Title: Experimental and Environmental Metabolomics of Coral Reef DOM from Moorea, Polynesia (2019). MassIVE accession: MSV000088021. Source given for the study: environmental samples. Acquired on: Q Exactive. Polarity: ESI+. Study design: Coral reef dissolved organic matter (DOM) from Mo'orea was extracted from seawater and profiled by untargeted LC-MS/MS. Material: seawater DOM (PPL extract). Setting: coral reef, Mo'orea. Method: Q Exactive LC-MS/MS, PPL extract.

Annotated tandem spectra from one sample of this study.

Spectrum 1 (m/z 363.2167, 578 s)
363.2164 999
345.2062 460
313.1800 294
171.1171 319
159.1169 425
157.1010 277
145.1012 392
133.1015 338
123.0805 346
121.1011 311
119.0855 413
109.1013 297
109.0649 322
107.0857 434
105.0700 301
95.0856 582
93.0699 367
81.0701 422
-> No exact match. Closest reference: Corticosterone, CC12CCC(=O)C=C1CCC1C2C(O)CC2(C)C(C(=O)CO)CCC12 ([M+H]+ 347.2217), shifted by +15.9949 (+O). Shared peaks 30, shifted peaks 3. Likely C21H30O5, observed as [M+H]+. The scaffold is a hypothesis.
Assigned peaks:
- 81.0701 C6H9+
- 93.0699 C7H9+
- 95.0856 C7H11+
- 105.0700 C8H9+
- 107.0857 C8H11+
- 109.0649 C7H9O+
- 119.0855 C9H11+
- 121.1011 C9H13+
- 123.0805 C8H11O+
- 133.1015 C10H13+
- 145.1012 C11H13+
- 157.1010 C12H13+
- 159.1169 C12H15+
- 171.1171 C13H15+
- 363.2164 precursor

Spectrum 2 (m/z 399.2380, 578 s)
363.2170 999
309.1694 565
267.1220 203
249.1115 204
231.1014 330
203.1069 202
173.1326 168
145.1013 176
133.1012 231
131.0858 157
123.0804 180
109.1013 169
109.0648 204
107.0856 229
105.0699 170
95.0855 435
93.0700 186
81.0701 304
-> Composition C21H35O7+; not identified further. Another ion of the same compound would help confirm this.
Assigned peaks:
- 81.0701 C6H9+
- 93.0700 C7H9+
- 95.0855 C7H11+
- 105.0699 C8H9+
- 107.0856 C8H11+
- 109.0648 C7H9O+
- 109.1013 C8H13+
- 123.0804 C8H11O+
- 131.0858 C10H11+
- 133.1012 C10H13+
- 145.1013 C11H13+
- 173.1326 C13H17+
- 203.1069 C13H15O2+
- 267.1220 C14H19O5+
- 309.1694 C17H25O5+ loss of C4H10O2
- 363.2170 C21H31O5+ loss of 2 H2O

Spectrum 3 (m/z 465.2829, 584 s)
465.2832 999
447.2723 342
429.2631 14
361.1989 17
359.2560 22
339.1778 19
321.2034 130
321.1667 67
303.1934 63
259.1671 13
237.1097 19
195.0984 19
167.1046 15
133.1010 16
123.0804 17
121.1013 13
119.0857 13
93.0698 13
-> Ion C24H42NaO7+, likely [M+Na]+ of C24H42O7; structure open.
Assigned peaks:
- 123.0804 C8H11O+
- 133.1010 C10H13+
- 167.1046 C8H16NaO2+
- 195.0984 C9H16NaO3+
- 237.1097 C11H18NaO4+
- 303.1934 C17H28NaO3+
- 321.1667 C16H26NaO5+
- 321.2034 C17H30NaO4+
- 339.1778 C16H28NaO6+
- 359.2560 C21H36NaO3+
- 361.1989 C19H30NaO5+
- 447.2723 C24H40NaO6+ loss of H2O
- 465.2832 precursor
